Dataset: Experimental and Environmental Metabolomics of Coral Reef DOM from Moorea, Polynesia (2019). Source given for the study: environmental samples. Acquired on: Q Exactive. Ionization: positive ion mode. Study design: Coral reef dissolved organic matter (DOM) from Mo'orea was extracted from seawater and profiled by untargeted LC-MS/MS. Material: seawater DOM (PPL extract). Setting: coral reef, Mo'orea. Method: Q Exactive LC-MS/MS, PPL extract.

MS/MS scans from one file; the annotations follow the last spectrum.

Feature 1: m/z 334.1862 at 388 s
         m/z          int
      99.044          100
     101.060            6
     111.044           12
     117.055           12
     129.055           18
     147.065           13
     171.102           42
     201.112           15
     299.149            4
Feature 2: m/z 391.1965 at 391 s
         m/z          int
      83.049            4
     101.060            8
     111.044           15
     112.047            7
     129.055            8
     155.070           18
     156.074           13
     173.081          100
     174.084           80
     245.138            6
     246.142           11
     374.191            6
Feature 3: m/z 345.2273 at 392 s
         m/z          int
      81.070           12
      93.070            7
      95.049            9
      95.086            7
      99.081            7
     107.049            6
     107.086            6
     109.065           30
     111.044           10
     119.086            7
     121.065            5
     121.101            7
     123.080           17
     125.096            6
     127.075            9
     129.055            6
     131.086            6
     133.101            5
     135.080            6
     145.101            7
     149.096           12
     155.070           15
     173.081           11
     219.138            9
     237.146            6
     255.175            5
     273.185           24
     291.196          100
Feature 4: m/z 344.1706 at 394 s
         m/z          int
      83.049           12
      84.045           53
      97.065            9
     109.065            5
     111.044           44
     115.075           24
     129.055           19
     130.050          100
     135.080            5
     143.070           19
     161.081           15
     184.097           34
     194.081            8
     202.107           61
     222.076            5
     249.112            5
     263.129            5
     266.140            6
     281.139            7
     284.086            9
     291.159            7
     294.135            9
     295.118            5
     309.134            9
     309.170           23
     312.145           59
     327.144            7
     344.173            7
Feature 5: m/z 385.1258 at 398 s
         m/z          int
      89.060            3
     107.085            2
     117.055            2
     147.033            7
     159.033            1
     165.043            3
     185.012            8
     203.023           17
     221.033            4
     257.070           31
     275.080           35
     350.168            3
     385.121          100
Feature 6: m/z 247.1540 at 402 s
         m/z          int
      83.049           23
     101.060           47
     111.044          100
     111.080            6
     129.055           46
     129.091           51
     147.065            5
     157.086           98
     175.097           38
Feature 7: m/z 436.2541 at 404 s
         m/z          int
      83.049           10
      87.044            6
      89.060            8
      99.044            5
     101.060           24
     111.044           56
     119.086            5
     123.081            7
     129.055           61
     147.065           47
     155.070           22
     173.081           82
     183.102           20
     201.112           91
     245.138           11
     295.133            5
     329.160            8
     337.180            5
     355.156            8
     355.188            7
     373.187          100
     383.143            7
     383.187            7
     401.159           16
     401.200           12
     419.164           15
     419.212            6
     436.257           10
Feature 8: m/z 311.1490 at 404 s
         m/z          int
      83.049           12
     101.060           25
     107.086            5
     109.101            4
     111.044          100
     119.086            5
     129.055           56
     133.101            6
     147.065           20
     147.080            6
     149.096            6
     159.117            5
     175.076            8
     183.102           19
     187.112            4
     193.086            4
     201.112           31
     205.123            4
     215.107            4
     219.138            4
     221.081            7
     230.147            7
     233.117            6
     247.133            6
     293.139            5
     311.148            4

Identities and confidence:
1 (334.1862): The ion is C15H28NO7+.
Peak formulas, by exact mass: 299.149 C15H23O6+ (loss of H2O + NH3) | 201.112 C10H17O4+ | 171.102 C9H15O3+ | 117.055 C5H9O3+ | 111.044 C6H7O2+ | 101.060 C5H9O2+ | 99.044 C5H7O2+
2 (391.1965): Likely formula C18H30O9 ([M+H]+, ion C18H31O9+).
Peak formulas, by exact mass: 245.138 C12H21O5+ | 173.081 C8H13O4+ | 155.070 C8H11O3+ | 111.044 C6H7O2+ | 101.060 C5H9O2+ | 83.049 C5H7O+
3 (345.2273): Likely formula C18H32O6 ([M+H]+, ion C18H33O6+).
Peak formulas, by exact mass: 291.196 C18H27O3+ (loss of 3 H2O) | 273.185 C18H25O2+ (loss of H8O4) | 255.175 C18H23O+ (loss of H10O5) | 173.081 C8H13O4+ | 155.070 C8H11O3+ | 149.096 C10H13O+ | 145.101 C11H13+ | 135.080 C9H11O+ | 133.101 C10H13+ | 131.086 C10H11+ | 127.075 C7H11O2+ | 125.096 C8H13O+ | 123.080 C8H11O+ | 121.101 C9H13+ | 121.065 C8H9O+ | 119.086 C9H11+ | 111.044 C6H7O2+ | 109.065 C7H9O+ | 107.086 C8H11+ | 107.049 C7H7O+ | 99.081 C6H11O+ | 95.086 C7H11+ | 95.049 C6H7O+ | 93.070 C7H9+ | 81.070 C6H9+
Structure candidates for C18H32O6 [M+H]+, most likely first: delta14-9-PhytoF, CCC(O)C=CC(O)C1CC(O)C(CCCCCCCC(=O)O)O1, p=8% | FA 18:2+4O, CCC(O)C1CC(O)C(C=CC(O)CCCCCCCC(=O)O)O1, p=5% | delta14-10-PhytoF, CCC(O)C=CC1OC(C(O)CCCCCCCC(=O)O)CC1O, p=4% | not listed, p=83%
4 (344.1706): The ion is C16H26NO7+.
Peak formulas, by exact mass: 344.173 C16H26NO7+ (precursor) | 327.144 C16H23O7+ (loss of NH3) | 312.145 C15H22NO6+ (loss of CH4O) | 309.134 C16H21O6+ (loss of H2O + NH3) | 295.118 C15H19O6+ (loss of CH7NO) | 294.135 C15H20NO5+ (loss of CH6O2) | 281.139 C15H21O5+ (loss of CH5NO2) | 266.140 C14H20NO4+ (loss of C2H6O3) | 263.129 C15H19O4+ (loss of CH7NO3) | 249.112 C14H17O4+ (loss of C2H9NO3) | 202.107 C9H16NO4+ | 194.081 C10H12NO3+ | 184.097 C9H14NO3+ | 161.081 C7H13O4+ | 143.070 C7H11O3+ | 135.080 C9H11O+ | 130.050 C5H8NO3+ | 115.075 C6H11O2+ | 111.044 C6H7O2+ | 109.065 C7H9O+ | 97.065 C6H9O+ | 84.045 C4H6NO+ | 83.049 C5H7O+
5 (385.1258): Not annotated.
6 (247.1540): Likely formula C12H22O5 ([M+H]+, ion C12H23O5+).
Peak formulas, by exact mass: 175.097 C8H15O4+ (loss of C4H8O) | 157.086 C8H13O3+ (loss of C4H10O2) | 129.091 C7H13O2+ | 111.080 C7H11O+ | 111.044 C6H7O2+ | 101.060 C5H9O2+ | 83.049 C5H7O+
7 (436.2541): Likely formula C20H34O9 ([M+NH4]+, ion C20H38NO9+).
Peak formulas, by exact mass: 436.257 C20H38NO9+ (precursor) | 373.187 C18H29O8+ (loss of C2H9NO) | 245.138 C12H21O5+ | 201.112 C10H17O4+ | 183.102 C10H15O3+ | 173.081 C8H13O4+ | 155.070 C8H11O3+ | 123.081 C8H11O+ | 119.086 C9H11+ | 111.044 C6H7O2+ | 101.060 C5H9O2+ | 99.044 C5H7O2+ | 89.060 C4H9O2+ | 87.044 C4H7O2+ | 83.049 C5H7O+
8 (311.1490): The ion is C16H23O6+.
Peak formulas, by exact mass: 311.148 C16H23O6+ (precursor) | 293.139 C16H21O5+ (loss of H2O) | 247.133 C15H19O3+ (loss of CH2O2 + H2O) | 233.117 C14H17O3+ (loss of C2H6O3) | 221.081 C12H13O4+ (loss of C4H10O2) | 219.138 C14H19O2+ (loss of C2H4O4) | 215.107 C14H15O2+ (loss of C2H8O4) | 205.123 C13H17O2+ | 201.112 C10H17O4+ | 193.086 C11H13O3+ | 187.112 C13H15O+ | 183.102 C10H15O3+ | 175.076 C11H11O2+ | 159.117 C12H15+ | 149.096 C10H13O+ | 133.101 C10H13+ | 119.086 C9H11+ | 111.044 C6H7O2+ | 109.101 C8H13+ | 107.086 C8H11+ | 101.060 C5H9O2+ | 83.049 C5H7O+
